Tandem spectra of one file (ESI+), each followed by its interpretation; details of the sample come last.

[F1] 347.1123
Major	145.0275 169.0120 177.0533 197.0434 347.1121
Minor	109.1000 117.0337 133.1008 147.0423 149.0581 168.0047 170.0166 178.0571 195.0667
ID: C18H19O7+; most likely C18H18O7 as [M+H]+. No structure assigned. Estimated probability 0.96. Eluted at 5.0 min.
Peak assignments: 347.1121: C18H19O7+ (precursor); 197.0434: C9H9O5+ (loss of C9H10O2); 177.0533: C10H9O3+ (loss of C8H10O4); 169.0120: C7H5O5+ (loss of C11H14O2); 149.0581: C9H9O2+ (loss of C9H10O5); 147.0423: C9H7O2+; 145.0275: C9H5O2+; 133.1008: C10H13+; 117.0337: C8H5O+; 109.1000: C8H13+

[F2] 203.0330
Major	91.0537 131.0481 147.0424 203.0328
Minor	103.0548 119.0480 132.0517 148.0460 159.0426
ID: Ion formula C11H7O4+; adduct and structure open. Estimated probability 1.00. Eluted at 6.6 min.
Peak assignments: 203.0328: C11H7O4+ (precursor); 159.0426: C10H7O2+ (loss of CO2); 147.0424: C9H7O2+ (loss of C2O2); 131.0481: C9H7O+ (loss of C2O3); 119.0480: C8H7O+ (loss of C3O3)

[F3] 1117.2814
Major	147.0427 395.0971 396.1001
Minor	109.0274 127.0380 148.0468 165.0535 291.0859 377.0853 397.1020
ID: C54H53O26+; most likely C27H26O13 as [2M+H]+. No structure assigned. This ion alone may not settle the call. Estimated probability 0.93. Eluted at 4.8 min.
Peak assignments: 395.0971: C18H19O10+; 165.0535: C9H9O3+; 147.0427: C9H7O2+; 127.0380: C6H7O3+

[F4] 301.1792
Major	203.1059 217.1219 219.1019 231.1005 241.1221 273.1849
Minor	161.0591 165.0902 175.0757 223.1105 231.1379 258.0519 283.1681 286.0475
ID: Ion formula C19H25O3+; adduct and structure open. Estimated probability 1.00. Eluted at 5.4 min.
Peak assignments: 283.1681: C19H23O2+ (loss of H2O); 273.1849: C18H25O2+ (loss of CO); 241.1221: C16H17O2+ (loss of C3H8O); 231.1379: C15H19O2+ (loss of C4H6O); 231.1005: C14H15O3+ (loss of C5H10); 223.1105: C16H15O+ (loss of C3H10O2); 219.1019: C13H15O3+ (loss of C6H10); 217.1219: C14H17O2+ (loss of C5H8O); 203.1059: C13H15O2+ (loss of C6H10O); 175.0757: C11H11O2+ (loss of C8H14O); 165.0902: C10H13O2+ (loss of C9H12O); 161.0591: C10H9O2+ (loss of C9H16O)

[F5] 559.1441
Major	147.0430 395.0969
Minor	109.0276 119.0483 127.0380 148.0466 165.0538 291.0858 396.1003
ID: C27H27O13+; most likely C27H26O13 as [M+H]+. No structure assigned. Estimated probability 0.93. Eluted at 4.8 min.
Peak assignments: 395.0969: C18H19O10+ (loss of C9H8O3); 165.0538: C9H9O3+; 147.0430: C9H7O2+; 127.0380: C6H7O3+
Possible structures for C27H26O13 [M+H]+ (probability): 17% O=C(O)CC(=O)OCC1OC(OC(=O)C=Cc2ccc(O)cc2)C(O)C(OC(=O)C=Cc2ccc(O)cc2)C1O (in silico); 3% O=C(O)CC(=O)OCC1OC(OC(=O)C=Cc2ccc(O)cc2)C(OC(=O)C=Cc2ccc(O)cc2)C(O)C1O (in silico); 80% none of these

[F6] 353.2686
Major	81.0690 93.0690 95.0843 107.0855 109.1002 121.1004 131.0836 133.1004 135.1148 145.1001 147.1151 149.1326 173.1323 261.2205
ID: Ion formula C21H37O4+; adduct and structure open. Estimated probability 1.00. Eluted at 6.9 min.
Peak assignments: 261.2205: C18H29O+ (loss of C3H8O3); 173.1323: C13H17+ (loss of C8H20O4); 149.1326: C11H17+; 147.1151: C11H15+; 145.1001: C11H13+; 135.1148: C10H15+; 133.1004: C10H13+; 131.0836: C10H11+; 121.1004: C9H13+; 109.1002: C8H13+; 107.0855: C8H11+; 95.0843: C7H11+; 93.0690: C7H9+; 81.0690: C6H9+

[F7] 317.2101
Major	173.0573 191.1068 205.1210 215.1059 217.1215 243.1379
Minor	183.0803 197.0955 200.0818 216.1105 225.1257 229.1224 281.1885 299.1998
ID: Ion formula C20H29O3+; adduct and structure open. Estimated probability 1.00. Eluted at 7.0 min.
Peak assignments: 299.1998: C20H27O2+ (loss of H2O); 281.1885: C20H25O+ (loss of 2 H2O); 243.1379: C16H19O2+ (loss of C4H10O); 229.1224: C15H17O2+ (loss of C5H12O); 217.1215: C14H17O2+ (loss of C6H12O); 215.1059: C14H15O2+ (loss of C6H14O); 205.1210: C13H17O2+ (loss of C7H12O); 191.1068: C12H15O2+ (loss of C8H14O); 173.0573: C11H9O2+ (loss of C9H20O)

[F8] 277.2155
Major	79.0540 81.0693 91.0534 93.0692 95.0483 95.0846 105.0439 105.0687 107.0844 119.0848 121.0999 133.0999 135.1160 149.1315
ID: Ion formula C18H29O2+; adduct and structure open. Estimated probability 1.00. Eluted at 6.7 min.
Peak assignments: 149.1315: C11H17+ (loss of C7H12O2); 135.1160: C10H15+ (loss of C8H14O2); 133.0999: C10H13+ (loss of C8H16O2); 121.0999: C9H13+ (loss of C9H16O2); 119.0848: C9H11+ (loss of C9H18O2); 107.0844: C8H11+ (loss of C10H18O2); 105.0687: C8H9+ (loss of C10H20O2); 95.0846: C7H11+ (loss of C11H18O2); 95.0483: C6H7O+ (loss of C12H22O); 93.0692: C7H9+ (loss of C11H20O2); 91.0534: C7H7+ (loss of C11H22O2); 81.0693: C6H9+ (loss of C12H20O2); 79.0540: C6H7+ (loss of C12H22O2)

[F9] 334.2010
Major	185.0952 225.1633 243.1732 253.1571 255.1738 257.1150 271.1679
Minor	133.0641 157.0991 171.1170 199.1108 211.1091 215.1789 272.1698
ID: C19H28NO4+; most likely C19H24O4 as [M+NH4]+. No structure assigned. Estimated probability 0.99. Eluted at 6.5 min.
Peak assignments: 271.1679: C18H23O2+ (loss of CH5NO2); 257.1150: C16H17O3+ (loss of C3H11NO); 255.1738: C18H23O+ (loss of CH5NO3); 253.1571: C18H21O+ (loss of CH7NO3); 243.1732: C17H23O+ (loss of C2H5NO3); 225.1633: C17H21+ (loss of C2H7NO4); 215.1789: C16H23+ (loss of C3H5NO4); 199.1108: C14H15O+ (loss of C5H13NO3); 185.0952: C13H13O+ (loss of C6H15NO3); 171.1170: C13H15+ (loss of C6H13NO4); 157.0991: C12H13+ (loss of C7H15NO4); 133.0641: C9H9O+
Possible structures for C19H24O4 [M+NH4]+ (probability): 8% C=CC1(C)C=C2C(=O)OC34CCCC(C)(C)C3C2(CC1)OC4=O; 5% gibberellin A9, C=C1CC23CC1CCC2C12CCCC(C)(C(=O)O1)C2C3C(=O)O; 3% CC1=CC2(CCC3C(C)(C)CCCC34COC(=O)C=C24)OC1=O; 84% none of these

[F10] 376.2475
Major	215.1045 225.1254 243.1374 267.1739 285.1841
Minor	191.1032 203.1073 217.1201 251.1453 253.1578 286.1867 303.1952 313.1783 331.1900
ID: Ion formula C22H34NO4+; adduct and structure open. Likely class: Prenol lipids. Estimated probability 0.98. Eluted at 6.6 min.
Peak assignments: 331.1900: C20H27O4+ (loss of C2H7N); 313.1783: C20H25O3+ (loss of C2H9NO); 303.1952: C19H27O3+ (loss of C3H7NO); 285.1841: C19H25O2+ (loss of C3H9NO2); 267.1739: C19H23O+ (loss of C3H11NO3); 243.1374: C16H19O2+ (loss of C6H15NO2); 217.1201: C14H17O2+ (loss of C8H17NO2); 215.1045: C14H15O2+ (loss of C8H19NO2)

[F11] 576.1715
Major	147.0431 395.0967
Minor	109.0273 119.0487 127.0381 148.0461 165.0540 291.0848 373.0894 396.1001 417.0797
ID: C27H30NO13+; most likely C27H26O13 as [M+NH4]+. No structure assigned. Estimated probability 0.99. Eluted at 4.8 min.
Peak assignments: 395.0967: C18H19O10+ (loss of C9H11NO3); 291.0848: C15H15O6+; 165.0540: C9H9O3+; 147.0431: C9H7O2+; 127.0381: C6H7O3+
Possible structures for C27H26O13 [M+NH4]+ (probability): 13% O=C(O)CC(=O)OCC1OC(OC(=O)C=Cc2ccc(O)cc2)C(O)C(OC(=O)C=Cc2ccc(O)cc2)C1O (in silico); 4% O=C(O)CC(=O)OCC1OC(OC(=O)C=Cc2ccc(O)cc2)C(OC(=O)C=Cc2ccc(O)cc2)C(O)C1O (in silico); 83% none of these

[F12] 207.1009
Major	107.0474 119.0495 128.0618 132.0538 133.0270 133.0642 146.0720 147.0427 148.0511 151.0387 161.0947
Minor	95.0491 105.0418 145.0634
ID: Ion formula C12H15O3+; adduct and structure open. Estimated probability 1.00. Eluted at 5.2 min.
Peak assignments: 161.0947: C11H13O+ (loss of CH2O2); 151.0387: C8H7O3+ (loss of C4H8); 148.0511: C9H8O2+•; 147.0427: C9H7O2+ (loss of C3H8O); 146.0720: C10H10O+•; 145.0634: C10H9O+ (loss of C2H6O2); 133.0642: C9H9O+ (loss of C3H6O2); 133.0270: C8H5O2+ (loss of C4H10O); 128.0618: C10H8+•; 119.0495: C8H7O+ (loss of C4H8O2); 107.0474: C7H7O+ (loss of C5H8O2); 95.0491: C6H7O+ (loss of C6H8O2)

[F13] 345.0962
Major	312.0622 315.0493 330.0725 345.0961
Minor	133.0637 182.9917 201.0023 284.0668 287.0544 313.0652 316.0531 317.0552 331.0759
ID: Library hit: Nevadensin; C18H16O7; [M+H]+; COc1ccc(-c2cc(=O)c3c(O)c(OC)c(O)c(OC)c3o2)cc1. Eluted at 5.8 min.
Peak assignments: 345.0961: C18H17O7+ (precursor); 330.0725: C17H14O7+•; 315.0493: C16H11O7+ (loss of C2H6); 312.0622: C17H12O6+•; 287.0544: C15H11O6+ (loss of C3H6O); 201.0023: C7H5O7+ (loss of C11H12); 133.0637: C9H9O+

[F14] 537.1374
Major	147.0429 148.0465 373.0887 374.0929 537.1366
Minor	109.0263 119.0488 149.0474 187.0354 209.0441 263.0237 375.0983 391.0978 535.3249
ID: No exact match. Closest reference: 2-({6-O-[(2E)-3-(4-Hydroxyphenyl)-2-propenoyl]-beta-D-glucopyranosyl}oxy)-3-phenylacrylic acid, O=C(C=Cc1ccc(O)cc1)OCC1OC(OC(=Cc2ccccc2)C(=O)O)C(O)C(O)C1O ([M+Na]+ 495.1262), shifted by +42.0106 (+C2H2O). Formula C26H26O11, [M+Na]+. The link is tentative. Eluted at 5.2 min.
Peak assignments: 537.1366: C26H26NaO11+ (precursor); 209.0441: C10H9O5+; 187.0354: C9H8NaO3+; 147.0429: C9H7O2+; 119.0488: C8H7O+; 109.0263: C4H6NaO2+

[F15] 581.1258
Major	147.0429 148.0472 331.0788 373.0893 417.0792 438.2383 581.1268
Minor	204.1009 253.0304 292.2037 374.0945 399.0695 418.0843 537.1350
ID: C27H26NaO13+; most likely C27H26O13 as [M+Na]+. No structure assigned. Estimated probability 0.96. Eluted at 4.8 min.
Peak assignments: 581.1268: C27H26NaO13+ (precursor); 537.1350: C26H26NaO11+ (loss of CO2); 399.0695: C20H15O9+ (loss of C7H11NaO4); 253.0304: C9H10NaO7+; 147.0429: C9H7O2+
Possible structures for C27H26O13 [M+Na]+ (probability): 9% O=C(O)CC(=O)OCC1OC(OC(=O)C=Cc2ccc(O)cc2)C(O)C(OC(=O)C=Cc2ccc(O)cc2)C1O (in silico); 6% O=C(O)CC(=O)OCC1OC(OC(=O)C=Cc2ccc(O)cc2)C(OC(=O)C=Cc2ccc(O)cc2)C(O)C1O (in silico); 3% O=C(O)CC(=O)OCC1OC(OC(=O)C=Cc2ccc(O)cc2)C(O)C(O)C1OC(=O)C=Cc1ccc(O)cc1 (in silico); 82% none of these

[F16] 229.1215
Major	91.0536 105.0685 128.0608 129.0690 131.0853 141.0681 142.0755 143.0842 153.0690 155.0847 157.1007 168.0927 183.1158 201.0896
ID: Ion formula C15H17O2+; adduct and structure open. Estimated probability 1.00. Eluted at 6.0 min.
Peak assignments: 201.0896: C13H13O2+ (loss of C2H4); 183.1158: C14H15+ (loss of CH2O2); 168.0927: C13H12+•; 157.1007: C12H13+ (loss of C3H4O2); 155.0847: C12H11+ (loss of C3H6O2); 153.0690: C12H9+ (loss of C3H8O2); 143.0842: C11H11+ (loss of C4H6O2); 141.0681: C11H9+ (loss of C4H8O2); 131.0853: C10H11+ (loss of C5H6O2); 129.0690: C10H9+ (loss of C5H8O2); 128.0608: C10H8+•; 105.0685: C8H9+ (loss of C7H8O2); 91.0536: C7H7+ (loss of C8H10O2)

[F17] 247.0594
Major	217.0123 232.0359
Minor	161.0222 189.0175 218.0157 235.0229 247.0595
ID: Isopimpinellin, C13H10O5, [M+H]+, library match (level 2). SMILES COc1c2ccoc2c(OC)c2oc(=O)ccc12 Stereochemistry is not determined. Eluted at 5.2 min.
Peak assignments: 247.0595: C13H11O5+ (precursor); 232.0359: C12H8O5+•; 161.0222: C9H5O3+ (loss of C4H6O2)

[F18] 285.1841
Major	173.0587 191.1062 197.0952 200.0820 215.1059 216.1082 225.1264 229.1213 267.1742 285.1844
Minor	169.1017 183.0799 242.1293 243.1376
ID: Ion formula C19H25O2+; adduct and structure open. Estimated probability 1.00. Eluted at 6.6 min.
Peak assignments: 285.1844: C19H25O2+ (precursor); 267.1742: C19H23O+ (loss of H2O); 243.1376: C16H19O2+ (loss of C3H6); 229.1213: C15H17O2+ (loss of C4H8); 225.1264: C16H17O+ (loss of C3H8O); 215.1059: C14H15O2+ (loss of C5H10); 200.0820: C13H12O2+•; 197.0952: C14H13O+ (loss of C5H12O); 191.1062: C12H15O2+ (loss of C7H10); 183.0799: C13H11O+ (loss of C6H14O); 173.0587: C11H9O2+ (loss of C8H16)

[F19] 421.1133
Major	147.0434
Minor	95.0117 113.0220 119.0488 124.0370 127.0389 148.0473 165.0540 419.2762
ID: C20H21O10+; most likely C20H20O10 as [M+H]+. No structure assigned. Estimated probability 0.99. Eluted at 5.1 min.
Peak assignments: 147.0434: C9H7O2+; 119.0488: C8H7O+; 113.0220: C5H5O3+; 95.0117: C5H3O2+
Possible structures for C20H20O10 [M+H]+ (probability): 18% O=C(C=Cc1ccc(O)cc1)OCC1OC(Oc2coccc2=O)C(O)C(O)C1O (in silico); 82% none of these

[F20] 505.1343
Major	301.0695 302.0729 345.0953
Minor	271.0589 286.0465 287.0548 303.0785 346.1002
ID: Ion formula C24H25O12+; adduct and structure open. Likely class: Flavonoids. Estimated probability 0.99. Eluted at 4.7 min.
Peak assignments: 345.0953: C18H17O7+ (loss of C6H8O5); 301.0695: C16H13O6+

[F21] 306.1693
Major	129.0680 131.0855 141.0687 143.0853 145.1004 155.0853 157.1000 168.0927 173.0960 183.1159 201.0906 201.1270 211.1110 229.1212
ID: Level 2: (3,6,9-trimethylidene-2-oxo-3a,4,5,6a,7,8,9a,9b-octahydroazuleno[4,5-b]furan-8-yl) acetate | C17H20O4 | [M+NH4]+ | C=C1C(=O)OC2C1CCC(=C)C1CC(OC(C)=O)C(=C)C12 Stereochemistry is not determined. Eluted at 6.0 min.
Peak assignments: 229.1212: C15H17O2+ (loss of C2H7NO2); 211.1110: C15H15O+ (loss of C2H9NO3); 201.1270: C14H17O+ (loss of C3H7NO3); 201.0906: C13H13O2+ (loss of C4H11NO2); 183.1159: C14H15+ (loss of C3H9NO4); 173.0960: C12H13O+ (loss of C5H11NO3); 168.0927: C13H12+•; 157.1000: C12H13+ (loss of C5H11NO4); 155.0853: C12H11+ (loss of C5H13NO4); 145.1004: C11H13+ (loss of C6H11NO4); 143.0853: C11H11+ (loss of C6H13NO4); 141.0687: C11H9+ (loss of C6H15NO4); 131.0855: C10H11+ (loss of C7H13NO4); 129.0680: C10H9+ (loss of C7H15NO4)

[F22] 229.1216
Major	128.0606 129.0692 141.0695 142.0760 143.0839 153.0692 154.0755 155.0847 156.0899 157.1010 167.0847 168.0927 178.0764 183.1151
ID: Ion formula C15H17O2+; adduct and structure open. Estimated probability 1.00. Eluted at 4.9 min.
Peak assignments: 183.1151: C14H15+ (loss of CH2O2); 178.0764: C14H10+•; 168.0927: C13H12+•; 167.0847: C13H11+ (loss of C2H6O2); 157.1010: C12H13+ (loss of C3H4O2); 155.0847: C12H11+ (loss of C3H6O2); 154.0755: C12H10+•; 153.0692: C12H9+ (loss of C3H8O2); 143.0839: C11H11+ (loss of C4H6O2); 142.0760: C11H10+•; 141.0695: C11H9+ (loss of C4H8O2); 129.0692: C10H9+ (loss of C5H8O2); 128.0606: C10H8+•

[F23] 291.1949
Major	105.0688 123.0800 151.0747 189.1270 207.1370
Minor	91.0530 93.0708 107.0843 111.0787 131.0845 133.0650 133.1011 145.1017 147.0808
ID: Ion formula C18H27O3+; adduct and structure open. Estimated probability 0.97. Eluted at 5.5 min.
Peak assignments: 207.1370: C13H19O2+ (loss of C5H8O); 189.1270: C13H17O+ (loss of C5H10O2); 151.0747: C9H11O2+ (loss of C9H16O); 147.0808: C10H11O+ (loss of C8H16O2); 133.1011: C10H13+ (loss of C8H14O3); 133.0650: C9H9O+ (loss of C9H18O2); 131.0845: C10H11+ (loss of C8H16O3); 123.0800: C8H11O+ (loss of C10H16O2); 111.0787: C7H11O+ (loss of C11H16O2); 107.0843: C8H11+ (loss of C10H16O3); 105.0688: C8H9+ (loss of C10H18O3); 91.0530: C7H7+

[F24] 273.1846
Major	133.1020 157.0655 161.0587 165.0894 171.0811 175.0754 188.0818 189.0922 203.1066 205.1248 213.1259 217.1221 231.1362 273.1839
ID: Ion formula C18H25O2+; adduct and structure open. Estimated probability 0.96. Eluted at 5.4 min.
Peak assignments: 273.1839: C18H25O2+ (precursor); 231.1362: C15H19O2+ (loss of C3H6); 217.1221: C14H17O2+ (loss of C4H8); 213.1259: C15H17O+ (loss of C3H8O); 203.1066: C13H15O2+ (loss of C5H10); 188.0818: C12H12O2+•; 175.0754: C11H11O2+ (loss of C7H14); 165.0894: C10H13O2+ (loss of C8H12); 161.0587: C10H9O2+ (loss of C8H16)

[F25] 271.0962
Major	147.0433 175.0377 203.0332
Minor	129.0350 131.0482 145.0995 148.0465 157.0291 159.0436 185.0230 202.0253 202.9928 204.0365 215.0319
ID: Ion formula C16H15O4+; adduct and structure open. Likely class: Coumarins and derivatives. Estimated probability 1.00. Eluted at 6.3 min.
Peak assignments: 203.0332: C11H7O4+ (loss of C5H8); 175.0377: C10H7O3+ (loss of C6H8O); 159.0436: C10H7O2+ (loss of C6H8O2); 147.0433: C9H7O2+ (loss of C7H8O2); 131.0482: C9H7O+ (loss of C7H8O3)

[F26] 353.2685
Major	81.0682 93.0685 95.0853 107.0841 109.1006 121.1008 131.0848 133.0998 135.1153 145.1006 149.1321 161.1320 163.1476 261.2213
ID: Ion formula C21H37O4+; adduct and structure open. Estimated probability 1.00. Eluted at 6.4 min.
Peak assignments: 261.2213: C18H29O+ (loss of C3H8O3); 163.1476: C12H19+ (loss of C9H18O4); 161.1320: C12H17+ (loss of C9H20O4); 149.1321: C11H17+; 145.1006: C11H13+; 135.1153: C10H15+; 133.0998: C10H13+; 131.0848: C10H11+; 121.1008: C9H13+; 109.1006: C8H13+; 107.0841: C8H11+; 95.0853: C7H11+; 93.0685: C7H9+; 81.0682: C6H9+

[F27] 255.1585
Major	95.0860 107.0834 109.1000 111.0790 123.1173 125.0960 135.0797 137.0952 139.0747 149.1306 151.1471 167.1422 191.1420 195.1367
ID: Ion formula C14H23O4+; adduct and structure open. Estimated probability 1.00. Eluted at 5.5 min.
Peak assignments: 195.1367: C12H19O2+ (loss of C2H4O2); 191.1420: C13H19O+ (loss of CH2O2 + H2O); 167.1422: C11H19O+ (loss of C3H4O3); 151.1471: C11H19+ (loss of C3H4O4); 149.1306: C11H17+ (loss of C3H6O4); 139.0747: C8H11O2+ (loss of C6H12O2); 137.0952: C9H13O+ (loss of C5H10O3); 135.0797: C9H11O+ (loss of C5H12O3); 125.0960: C8H13O+ (loss of C6H10O3); 123.1173: C9H15+ (loss of C5H8O4); 111.0790: C7H11O+ (loss of C7H12O3); 109.1000: C8H13+ (loss of C6H10O4); 95.0860: C7H11+ (loss of C7H12O4)

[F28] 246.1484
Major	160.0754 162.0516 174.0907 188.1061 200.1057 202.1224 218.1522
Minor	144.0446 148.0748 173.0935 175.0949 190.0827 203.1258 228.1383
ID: C15H20NO2+; most likely C15H19NO2 as [M+H]+. No structure assigned. Estimated probability 0.81. Eluted at 6.1 min.
Peak assignments: 228.1383: C15H18NO+ (loss of H2O); 218.1522: C14H20NO+ (loss of CO); 202.1224: C13H16NO+ (loss of C2H4O); 200.1057: C13H14NO+ (loss of C2H6O); 188.1061: C12H14NO+ (loss of C3H6O); 174.0907: C11H12NO+ (loss of C4H8O); 160.0754: C10H10NO+ (loss of C5H10O); 148.0748: C9H10NO+ (loss of C6H10O); 144.0446: C9H6NO+ (loss of C6H14O)

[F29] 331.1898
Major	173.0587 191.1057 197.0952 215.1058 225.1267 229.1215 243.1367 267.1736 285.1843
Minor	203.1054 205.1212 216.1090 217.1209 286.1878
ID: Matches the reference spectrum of carnosol. Formula C20H26O4, ion [M+H]+, structure CC(C)c1cc2c(c(O)c1O)C13CCCC(C)(C)C1CC2OC3=O. Eluted at 6.6 min.
Peak assignments: 285.1843: C19H25O2+ (loss of CH2O2); 267.1736: C19H23O+ (loss of CH2O2 + H2O); 243.1367: C16H19O2+ (loss of C4H8O2); 229.1215: C15H17O2+ (loss of C5H10O2); 225.1267: C16H17O+ (loss of C4H10O3); 217.1209: C14H17O2+ (loss of C6H10O2); 215.1058: C14H15O2+ (loss of C6H12O2); 205.1212: C13H17O2+ (loss of C7H10O2); 203.1054: C13H15O2+ (loss of C7H12O2); 197.0952: C14H13O+ (loss of C6H14O3); 191.1057: C12H15O2+ (loss of C8H12O2); 173.0587: C11H9O2+ (loss of C9H18O2)

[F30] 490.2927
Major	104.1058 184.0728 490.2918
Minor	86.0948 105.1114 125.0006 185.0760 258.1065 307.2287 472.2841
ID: Level 3: LPC 16:3 | C24H44NO7P | [M+H]+. Eluted at 6.0 min.
Peak assignments: 490.2918: C24H45NO7P+ (precursor); 184.0728: C5H15NO4P+; 104.1058: C5H14NO+; 86.0948: C5H12N+

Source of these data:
Source given for the study: food metagenome
Acquired on: maXis
Method: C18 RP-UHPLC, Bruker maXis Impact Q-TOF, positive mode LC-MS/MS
Material: food and beverage
Extract: ethanol
Project: Global Foodomics dataset 3500
